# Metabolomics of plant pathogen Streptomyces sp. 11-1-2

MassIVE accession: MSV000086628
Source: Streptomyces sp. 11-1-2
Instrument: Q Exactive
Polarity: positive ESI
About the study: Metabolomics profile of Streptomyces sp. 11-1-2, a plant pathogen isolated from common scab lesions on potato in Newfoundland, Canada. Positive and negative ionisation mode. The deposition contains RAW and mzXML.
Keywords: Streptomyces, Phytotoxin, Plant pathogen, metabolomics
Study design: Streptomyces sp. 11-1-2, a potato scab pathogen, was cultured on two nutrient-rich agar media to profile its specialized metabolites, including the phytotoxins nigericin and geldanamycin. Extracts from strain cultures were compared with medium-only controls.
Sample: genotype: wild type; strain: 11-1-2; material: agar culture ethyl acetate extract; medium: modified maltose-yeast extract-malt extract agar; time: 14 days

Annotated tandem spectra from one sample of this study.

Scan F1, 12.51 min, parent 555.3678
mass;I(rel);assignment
81.0705;0.34;C6H9+
83.0497;0.63;C5H7O+
93.0703;1.00;C7H9+
95.0860;0.61;C7H11+
105.0702;0.45;C8H9+
107.0859;0.60;C8H11+
109.0651;0.35;C7H9O+
119.0857;0.51;C9H11+
121.0650;0.51;C8H9O+
121.1013;0.40;C9H13+
127.0391;0.62;C6H7O3+
133.1012;0.33;C10H13+
137.0961;0.82;C9H13O+
141.0910;0.45;C8H13O2+
145.1011;0.40;C11H13+
147.1168;0.33;C11H15+
163.1117;0.54;C11H15O+
187.1117;0.62;C13H15O+
Result: Ion formula C34H51O6+; adduct and structure open.

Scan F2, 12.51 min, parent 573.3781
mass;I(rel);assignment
81.0705;0.27;C6H9+
83.0497;0.50;C5H7O+
93.0704;0.31;C7H9+
95.0496;0.24;C6H7O+
95.0860;0.41;C7H11+
99.0809;1.00;C6H11O+
105.0702;0.24;C8H9+
107.0859;0.39;C8H11+
111.0807;0.22;C7H11O+
119.0857;0.31;C9H11+
121.1013;0.38;C9H13+
123.1170;0.39;C9H15+
133.1012;0.27;C10H13+
137.0961;0.50;C9H13O+
145.1012;0.24;C11H13+
161.0961;0.35;C11H13O+
173.1326;0.28;C13H17+
219.1379;0.24;C14H19O2+
Result: Ion formula C34H53O7+; adduct and structure open.

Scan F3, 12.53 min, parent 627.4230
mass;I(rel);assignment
81.0705;0.45;C6H9+
93.0704;0.73;C7H9+
95.0860;1.00;C7H11+
99.0809;0.78;
105.0702;0.42;C8H9+
107.0859;0.91;C8H11+
109.0651;0.46;C7H9O+
109.1015;0.69;C8H13+
119.0858;0.52;C9H11+
121.1013;0.65;C9H13+
123.0806;0.40;C8H11O+
123.1170;0.43;C9H15+
133.1013;0.45;C10H13+
135.0804;0.55;C9H11O+
137.0961;0.69;
145.1013;0.38;C11H13+
161.0961;0.40;C11H13O+
627.4227;0.56;C38H59O7+ (precursor)
Result: Level 3: related to the [M+H]+ ion of carbenoxolone, CC1(C(=O)O)CCC2(C)CCC3(C)C(=CC(=O)C4C5(C)CCC(OC(=O)CCC(=O)O)C(C)(C)C5CCC43C)C2C1, with +C4H8 (+56.0626 Da). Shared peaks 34, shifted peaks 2. That gives C38H58O7 ([M+H]+). Treat the relationship as a lead only.

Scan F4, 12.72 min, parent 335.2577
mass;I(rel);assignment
81.0704;0.21;C6H9+
93.0703;0.19;C7H9+
95.0860;0.30;C7H11+
97.0652;0.09;C6H9O+
107.0858;0.42;C8H11+
109.1015;0.35;C8H13+
111.0807;0.09;C7H11O+
119.0857;0.16;C9H11+
121.1013;0.16;C9H13+
123.1169;0.10;C9H15+
125.0962;0.34;C8H13O+
133.1012;0.12;C10H13+
135.1168;1.00;C10H15+
153.0909;0.09;C9H13O2+
161.1325;0.12;C12H17+
251.2004;0.13;
317.2465;0.09;
335.2565;0.09;C21H35O3+ (precursor)
Result: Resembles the [M+H-H2O]+ spectrum of FA 18:3;O (m/z 277.2162); the precursor differs by +C3H6O. (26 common, 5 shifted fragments) That gives C21H35O3+. Treat the relationship as a lead only.

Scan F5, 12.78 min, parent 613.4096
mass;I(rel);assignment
81.0705;0.31;C6H9+
93.0704;0.66;C7H9+
95.0860;0.61;C7H11+
105.0702;0.34;C8H9+
107.0859;0.57;C8H11+
109.1015;0.35;C8H13+
119.0857;0.36;C9H11+
121.0650;0.40;C8H9O+
121.1014;0.41;C9H13+
123.0806;0.52;C8H11O+
127.0391;0.34;C6H7O3+
127.1119;1.00;C8H15O+
131.0856;0.26;C10H11+
133.1013;0.33;C10H13+
135.0805;0.32;C9H11O+
155.1066;0.38;C9H15O2+
159.0806;0.33;C11H11O+
161.0961;0.34;C11H13O+
Result: Likely formula C37H56O7 ([M+H]+, ion C37H57O7+).

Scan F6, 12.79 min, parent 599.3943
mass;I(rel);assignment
95.0496;0.29;C6H7O+
95.0860;0.14;C7H11+
107.0858;0.64;C8H11+
109.1014;0.13;C8H13+
115.0392;0.13;C5H7O3+
121.1013;0.12;C9H13+
123.0806;0.19;C8H11O+
125.0962;1.00;C8H13O+
135.0804;0.14;C9H11O+
149.0961;0.64;C10H13O+
167.1066;0.27;C10H15O2+
181.0859;0.88;C10H13O3+
247.1691;0.18;C16H23O2+
265.1801;0.23;C16H25O3+
375.2165;0.22;C22H31O5+
517.3159;0.25;C30H45O7+ (loss of C6H10)
535.3265;0.68;
567.3526;0.32;
Result: Ion formula C36H55O7+; adduct and structure open.

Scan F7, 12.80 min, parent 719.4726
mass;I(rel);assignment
81.0705;0.21;C6H9+
93.0704;0.16;C7H9+
95.0860;0.24;C7H11+
107.0860;0.81;C8H11+
109.0651;0.17;C7H9O+
109.1015;0.24;C8H13+
119.0858;0.16;C9H11+
121.1016;0.18;C9H13+
123.0807;0.33;C8H11O+
125.0963;1.00;C8H13O+
126.0997;0.27;
135.0804;0.20;C9H11O+
137.0962;0.19;C9H13O+
149.0962;0.71;C10H13O+
150.0995;0.25;
153.0911;0.18;C9H13O2+
167.1068;0.23;C10H15O2+
703.4452;0.20;C40H63O10+ (loss of CH4)
Result: Ion formula C41H67O10+; adduct and structure open. Another ion of the same compound would help confirm this.

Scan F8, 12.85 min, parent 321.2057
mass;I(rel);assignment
81.0704;0.29;C6H9+
93.0704;0.16;C7H9+
95.0860;0.88;C7H11+
105.0703;0.20;C8H9+
107.0859;0.22;C8H11+
109.1015;0.86;C8H13+
119.0857;0.21;C9H11+
121.1014;0.17;C9H13+
133.1013;0.15;C10H13+
145.1012;0.18;C11H13+
151.1481;0.79;C11H19+
175.1482;0.21;C13H19+
177.0909;0.15;C11H13O2+
191.1066;0.82;C12H15O2+
219.1015;0.42;C13H15O3+
237.1120;1.00;C13H17O4+ (loss of C6H12)
303.1959;0.35;C19H27O3+ (loss of H2O)
321.2055;0.33;C19H29O4+ (precursor)
Result: Ion formula C19H29O4+; adduct and structure open.

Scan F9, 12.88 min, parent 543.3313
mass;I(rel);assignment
81.0704;0.62;C6H9+
83.0497;0.34;C5H7O+
93.0704;0.41;C7H9+
95.0860;0.68;C7H11+
105.0702;0.30;C8H9+
107.0859;0.59;C8H11+
109.0651;0.43;C7H9O+
109.1015;0.52;C8H13+
119.0858;0.36;C9H11+
121.1014;0.47;C9H13+
127.0392;0.31;C6H7O3+
133.1012;0.34;C10H13+
135.1169;0.33;C10H15+
145.1013;0.27;C11H13+
149.0961;0.26;C10H13O+
153.0546;1.00;C8H9O3+
193.0861;0.26;C11H13O3+
251.1276;0.36;C14H19O4+
Result: Ion formula C32H47O7+; adduct and structure open.

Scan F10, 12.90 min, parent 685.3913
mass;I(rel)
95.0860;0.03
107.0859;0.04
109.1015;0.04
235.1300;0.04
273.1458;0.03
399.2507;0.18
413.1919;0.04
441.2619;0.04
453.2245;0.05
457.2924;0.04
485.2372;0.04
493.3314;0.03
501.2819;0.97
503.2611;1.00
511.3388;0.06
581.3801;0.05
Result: Unknown.

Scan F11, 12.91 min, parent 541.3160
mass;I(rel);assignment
79.0548;0.20;C6H7+
81.0704;0.11;C6H9+
91.0547;0.24;C7H7+
93.0703;0.56;C7H9+
95.0860;0.22;C7H11+
105.0702;0.32;C8H9+
107.0859;0.38;C8H11+
119.0858;0.10;C9H11+
121.0650;0.16;C8H9O+
121.1014;0.81;C9H13+
123.0807;0.13;C8H11O+
125.0963;0.10;C8H13O+
131.0856;0.38;C10H11+
149.0961;0.52;C10H13O+
153.1273;0.54;C10H17O+
159.0804;0.21;C11H11O+
177.0910;1.00;C11H13O2+
195.1014;0.11;C11H15O3+
Result: Best ion formula, uncertain: C32H45O7+.

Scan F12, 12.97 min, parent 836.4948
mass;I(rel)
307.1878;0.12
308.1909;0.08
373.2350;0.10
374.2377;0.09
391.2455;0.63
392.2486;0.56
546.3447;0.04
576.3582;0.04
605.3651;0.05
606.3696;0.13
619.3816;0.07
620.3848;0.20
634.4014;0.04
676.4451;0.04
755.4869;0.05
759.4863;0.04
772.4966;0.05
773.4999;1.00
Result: Unknown.

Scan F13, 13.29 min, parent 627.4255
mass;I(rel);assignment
81.0705;0.46;C6H9+
93.0704;0.58;C7H9+
95.0496;0.30;C6H7O+
95.0860;1.00;C7H11+
99.0809;0.67;
105.0702;0.34;C8H9+
107.0859;0.58;C8H11+
109.0651;0.29;C7H9O+
109.1015;0.56;C8H13+
119.0857;0.46;C9H11+
121.1014;0.57;C9H13+
123.0807;0.32;C8H11O+
123.1169;0.37;C9H15+
133.1012;0.39;C10H13+
137.0961;0.68;
145.1012;0.32;C11H13+
161.0961;0.34;C11H13O+
173.1325;0.30;C13H17+
Result: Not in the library, but it fragments like carbenoxolone (CC1(C(=O)O)CCC2(C)CCC3(C)C(=CC(=O)C4C5(C)CCC(OC(=O)CCC(=O)O)C(C)(C)C5CCC43C)C2C1) offset by +56.0626 = +C4H8. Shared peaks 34, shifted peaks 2. That gives C38H58O7 ([M+H]+). The link is tentative.

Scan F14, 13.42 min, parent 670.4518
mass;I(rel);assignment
95.0861;0.24;C7H11+
107.0859;0.61;C8H11+
109.1015;0.33;C8H13+
123.0807;0.35;C8H11O+
125.0963;0.79;C8H13O+
126.0996;0.27;
135.0806;0.31;C9H11O+
149.0961;1.00;C10H13O+
150.0995;0.54;
167.1068;0.36;C10H15O2+
265.1797;0.28;C16H25O3+
266.1832;0.28;
418.3027;0.29;
419.3066;0.33;
435.3105;0.26;C26H43O5+
436.3138;0.52;
437.3166;0.76;
619.4113;0.21;
Result: Likely formula C36H60O10 ([M+NH4]+, ion C36H64NO10+).

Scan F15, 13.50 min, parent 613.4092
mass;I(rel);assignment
81.0705;0.50;C6H9+
93.0704;0.62;C7H9+
95.0496;0.32;C6H7O+
95.0860;1.00;C7H11+
99.0809;0.72;
105.0703;0.45;C8H9+
107.0860;0.81;C8H11+
109.0651;0.35;C7H9O+
109.1015;0.88;C8H13+
119.0857;0.54;C9H11+
121.1013;0.62;C9H13+
123.0806;0.63;C8H11O+
133.1012;0.46;C10H13+
135.0806;0.31;C9H11O+
137.0961;0.53;C9H13O+
145.1012;0.36;C11H13+
161.0960;0.34;C11H13O+
173.1324;0.38;C13H17+
Result: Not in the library, but it fragments like carbenoxolone (CC1(C(=O)O)CCC2(C)CCC3(C)C(=CC(=O)C4C5(C)CCC(OC(=O)CCC(=O)O)C(C)(C)C5CCC43C)C2C1) offset by +42.0470 = +C3H6. (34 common, 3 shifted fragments) So [M+H]+ of C37H56O7. The scaffold is a hypothesis.

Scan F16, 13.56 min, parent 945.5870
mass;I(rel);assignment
84.0448;0.11;C4H6NO+
96.0447;0.07;C5H6NO+
107.0858;0.21;C8H11+
109.0649;0.06;C7H9O+
109.1015;0.10;C8H13+
123.0806;0.17;C8H11O+
125.0961;0.31;C8H13O+
126.0551;0.41;C6H8NO2+
135.0805;0.07;C9H11O+
138.0549;1.00;C7H8NO2+
144.0655;0.21;C6H10NO3+
149.0961;0.30;C10H13O+
153.0910;0.16;C9H13O2+
168.0655;0.29;C8H10NO3+
186.0761;0.24;C8H12NO4+
204.0866;0.53;C8H14NO5+
657.4337;0.19;C34H61N2O10+
860.5173;0.06;C47H74NO13+ (loss of CH11NO3)
Result: Likely formula C48H81NO16 ([M+NH4]+, ion C48H85N2O16+).

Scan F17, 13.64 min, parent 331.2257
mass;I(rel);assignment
95.0860;0.20;C7H11+
107.0859;0.38;C8H11+
109.1015;0.16;C8H13+
111.0807;0.14;C7H11O+
119.0857;0.31;C9H11+
121.1014;0.13;C9H13+
123.0806;0.18;C8H11O+
125.0963;0.35;C8H13O+
133.1013;0.22;C10H13+
135.1169;0.45;C10H15+
137.0961;0.17;C9H13O+
149.0961;1.00;C10H13O+
161.1324;0.28;C12H17+
179.1430;0.13;C12H19O+
207.1380;0.18;
247.1693;0.16;
313.2162;0.11;C21H29O2+ (loss of H2O)
331.2265;0.48;C21H31O3+ (precursor)
Result: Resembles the [M+H-H2O]+ spectrum of FA 18:4;O (m/z 275.2006); the precursor differs by +C3H4O. (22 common, 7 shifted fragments) Ion formula C21H31O3+. The scaffold is a hypothesis.

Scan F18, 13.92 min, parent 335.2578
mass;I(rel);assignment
81.0705;0.80;C6H9+
83.0861;0.23;C6H11+
93.0704;0.20;C7H9+
95.0860;1.00;C7H11+
97.1017;0.14;C7H13+
107.0859;0.28;C8H11+
109.1016;0.91;C8H13+
119.0857;0.15;C9H11+
121.1015;0.44;C9H13+
123.1172;0.27;C9H15+
125.0963;0.47;C8H13O+
135.1170;0.30;C10H15+
137.1324;0.30;C10H17+
151.1120;0.14;C10H15O+
151.1482;0.28;C11H19+
171.1016;0.22;C9H15O3+
193.1224;0.15;C12H17O2+
205.1949;0.27;C15H25+
Result: Ion formula C21H35O3+; adduct and structure open.

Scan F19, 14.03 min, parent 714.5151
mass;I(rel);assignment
81.0705;0.14;C6H9+
93.0703;0.17;C7H9+
95.0860;0.21;C7H11+
107.0859;0.55;C8H11+
109.1015;0.26;C8H13+
113.0964;0.18;C7H13O+
121.1014;0.22;C9H13+
123.0806;0.25;C8H11O+
125.0963;1.00;C8H13O+
137.0961;0.18;C9H13O+
149.0961;0.57;C10H13O+
167.1067;0.32;C10H15O2+
247.1693;0.15;C16H23O2+
265.1797;0.22;C16H25O3+
349.2372;0.16;C21H33O4+
611.4305;0.34;C38H59O6+
629.4412;0.65;C38H61O7+ (loss of CH11NO3)
647.4515;0.19;C38H63O8+ (loss of CH9NO2)
Result: Likely formula C39H68O10 ([M+NH4]+, ion C39H72NO10+).

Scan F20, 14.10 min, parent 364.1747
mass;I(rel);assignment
81.0705;0.06;C6H9+
95.0861;0.05;C7H11+
108.0812;0.06;C7H10N+
123.0807;0.04;C8H11O+
126.0549;0.06;C6H8NO2+
138.0551;0.10;C7H8NO2+
152.0342;0.15;C7H6NO3+
170.0448;1.00;C7H8NO4+
180.0654;0.13;C9H10NO3+
204.0654;0.13;C11H10NO3+
220.1329;0.05;C13H18NO2+
222.0762;0.25;C11H12NO4+
230.1174;0.20;C14H16NO2+
248.1281;0.79;C14H18NO3+
250.0710;0.12;C12H12NO5+
318.1136;0.04;
328.1544;0.13;C19H22NO4+ (loss of 2 H2O)
346.1637;0.04;
Result: Likely formula C19H25NO6 ([M+H]+, ion C19H26NO6+).

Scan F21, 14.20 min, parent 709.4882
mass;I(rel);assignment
81.0704;0.18;C6H9+
93.0703;0.18;C7H9+
95.0860;0.22;C7H11+
107.0859;1.00;C8H11+
109.1015;0.19;C8H13+
119.0857;0.11;C9H11+
121.1013;0.16;C9H13+
123.0806;0.28;C8H11O+
123.1170;0.21;C9H15+
125.0962;0.44;C8H13O+
129.0911;0.31;C7H13O2+
133.1012;0.18;C10H13+
135.0805;0.22;C9H11O+
151.1117;0.14;C10H15O+
153.0909;0.51;C9H13O2+
167.1066;0.17;C10H15O2+
169.1223;0.25;C10H17O2+
185.1172;0.70;C10H17O3+
Result: Likely formula C40H68O10 ([M+H]+, ion C40H69O10+).

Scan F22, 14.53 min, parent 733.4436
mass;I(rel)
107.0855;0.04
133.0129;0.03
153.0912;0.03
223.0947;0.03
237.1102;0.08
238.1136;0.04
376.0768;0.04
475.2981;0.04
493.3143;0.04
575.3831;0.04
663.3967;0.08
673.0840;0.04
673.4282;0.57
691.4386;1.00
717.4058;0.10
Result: Not annotated.

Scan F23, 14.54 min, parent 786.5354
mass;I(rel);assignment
95.0860;0.28;C7H11+
107.0859;0.84;C8H11+
109.0651;0.23;C7H9O+
109.1015;0.30;C8H13+
121.1013;0.18;C9H13+
123.0806;0.50;C8H11O+
125.0963;1.00;C8H13O+
133.1012;0.16;C10H13+
135.0804;0.23;C9H11O+
137.0961;0.26;C9H13O+
149.0961;0.73;C10H13O+
153.0909;0.54;C9H13O2+
165.0909;0.20;C10H13O2+
167.1066;0.40;C10H15O2+
171.1013;0.21;C9H15O3+
247.1690;0.17;C16H23O2+
265.1797;0.25;C16H25O3+
657.4355;0.19;C39H61O8+
Result: Likely formula C42H72O12 ([M+NH4]+, ion C42H76NO12+).

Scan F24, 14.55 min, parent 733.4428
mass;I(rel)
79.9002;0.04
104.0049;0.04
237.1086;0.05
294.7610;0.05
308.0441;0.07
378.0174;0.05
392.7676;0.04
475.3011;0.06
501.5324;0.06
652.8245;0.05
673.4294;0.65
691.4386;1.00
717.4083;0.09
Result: Not annotated.

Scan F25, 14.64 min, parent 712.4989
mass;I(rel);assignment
81.0704;0.22;C6H9+
93.0704;0.20;C7H9+
95.0860;0.31;C7H11+
99.0809;0.89;C6H11O+
107.0859;1.00;C8H11+
123.0807;0.87;C8H11O+
125.0963;0.77;C8H13O+
135.0805;0.24;C9H11O+
141.0910;0.23;C8H13O2+
149.0961;0.39;C10H13O+
153.0910;0.59;C9H13O2+
167.1067;0.37;C10H15O2+
185.1173;0.82;C10H17O3+
221.1537;0.66;C14H21O2+
363.2527;0.25;C22H35O4+
403.2842;0.30;C25H39O4+
627.4257;0.56;C38H59O7+ (loss of CH11NO3)
645.4363;0.58;C38H61O8+ (loss of CH9NO2)
Result: Likely formula C39H66O10 ([M+NH4]+, ion C39H70NO10+).
Candidates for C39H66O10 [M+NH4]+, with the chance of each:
  COC1CC(CC2CCC(C)C(C(C)C(=O)O)O2)OC2(OC(C)(C3CCC(C)(C4OC(C5OC(O)C(C)CC5C)CC4C)O3)CC2C)C1C: 11%
  CC1CC(C)C(O)(CO)OC1C1CC(C)C(C2(C)CCC(C3(C)CC(C)C4(OC(CC5CCC(C)C(C(C)C(=O)O)O5)CCC4C)O3)O2)O1: 4%
  something else: 85%

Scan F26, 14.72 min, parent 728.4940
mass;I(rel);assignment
93.0703;0.38;C7H9+
95.0859;0.31;C7H11+
107.0858;0.83;C8H11+
109.0651;0.25;C7H9O+
109.1015;0.24;C8H13+
111.0807;0.28;C7H11O+
123.0805;0.49;C8H11O+
125.0962;1.00;C8H13O+
135.0805;0.49;C9H11O+
139.0753;0.32;C8H11O2+
149.0961;0.79;C10H13O+
153.0909;0.57;C9H13O2+
167.1066;0.33;C10H15O2+
447.3079;0.23;
625.4088;0.28;
643.4201;0.82;C38H59O8+ (loss of CH11NO3)
661.4308;0.35;C38H61O9+ (loss of CH9NO2)
728.4940;0.24;C39H70NO11+ (precursor)
Result: Likely formula C39H66O11 ([M+NH4]+, ion C39H70NO11+).

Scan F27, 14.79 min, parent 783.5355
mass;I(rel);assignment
107.0859;0.44;C8H11+
109.1015;0.14;C8H13+
123.0806;0.23;C8H11O+
125.0962;0.61;C8H13O+
133.1012;0.10;C10H13+
135.0804;0.15;C9H11O+
141.0909;0.09;C8H13O2+
149.0961;0.46;C10H13O+
152.1069;0.11;C9H14NO+
153.0909;0.33;C9H13O2+
170.1175;1.00;C9H16NO2+
214.1437;0.17;C11H20NO3+
247.1690;0.12;C16H23O2+
503.3364;0.17;C30H47O6+
638.4414;0.10;C39H60NO6+
656.4516;0.09;C39H62NO7+
698.4622;0.30;C41H64NO8+ (loss of CH11NO3)
716.4731;0.29;C41H66NO9+ (loss of CH9NO2)
Result: Likely formula C42H71NO11 ([M+NH4]+, ion C42H75N2O11+).
Candidates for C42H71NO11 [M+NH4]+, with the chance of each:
  COC1CC(CC2CCC(C)C(C(C)C(N)=O)O2)OC2(OC(C)(C3CCC(C)(C4OC(C5OC(O)(COC(C)=O)C(C)CC5C)CC4C)O3)CC2C)C1C (in silico): 12%
  something else: 88%

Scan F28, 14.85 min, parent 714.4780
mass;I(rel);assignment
95.0859;0.09;C7H11+
107.0858;0.45;C8H11+
109.0651;0.09;C7H9O+
109.1015;0.09;C8H13+
121.1013;0.09;C9H13+
123.0806;0.18;C8H11O+
125.0962;0.84;C8H13O+
139.0754;0.13;C8H11O2+
149.0961;0.59;C10H13O+
163.1117;0.10;C11H15O+
167.1066;0.14;C10H15O2+
247.1691;0.14;C16H23O2+
265.1797;0.18;C16H25O3+
293.2109;0.12;C18H29O3+
417.3003;0.15;C26H41O4+
435.3107;1.00;C26H43O5+
643.4201;0.17;C38H59O8+ (loss of H9NO3)
661.4303;0.18;C38H61O9+ (loss of 2 H2O + NH3)
Result: Likely formula C38H64O11 ([M+NH4]+, ion C38H68NO11+).

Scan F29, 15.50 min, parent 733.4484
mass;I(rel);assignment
81.0705;0.01;C6H9+
95.0861;0.01;C7H11+
107.0857;0.01;C8H11+
144.0443;0.02;
145.0483;0.01;
161.0715;0.01;
213.0659;0.02;
214.0700;0.01;
237.1095;0.12;C11H18NaO4+
281.1357;0.07;C13H22NaO5+
457.2921;0.03;C26H42NaO5+
475.3026;0.07;C26H44NaO6+
493.3113;0.01;
671.4500;0.02;C38H64NaO8+ (loss of CH2O3)
689.4597;0.04;C38H66NaO9+ (loss of CO2)
701.4460;0.01;
715.4388;0.20;C39H64NaO10+ (loss of H2O)
733.4484;1.00;C39H66NaO11+ (precursor)
Result: Likely formula C39H66O11 ([M+Na]+, ion C39H66NaO11+).
Candidates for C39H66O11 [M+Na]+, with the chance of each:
  O-Demethylabierixin, CC(=CC(C)C(=O)O)CCC(O)CC1CC(O)C(C)C2(O1)OC(C)(C1CCC(C)(C3OC(C4OC(O)(CO)C(C)CC4C)CC3C)O1)CC2C: 19%
  CC1CC(C)C(O)(CO)OC1C1CC(C)C(C2(C)CCC(C3(C)CC(C)C4(OC(CC5CCC(C)C(C(C)C(=O)O)O5)CC(O)C4C)O3)O2)O1 (in silico): 14%
  something else: 67%
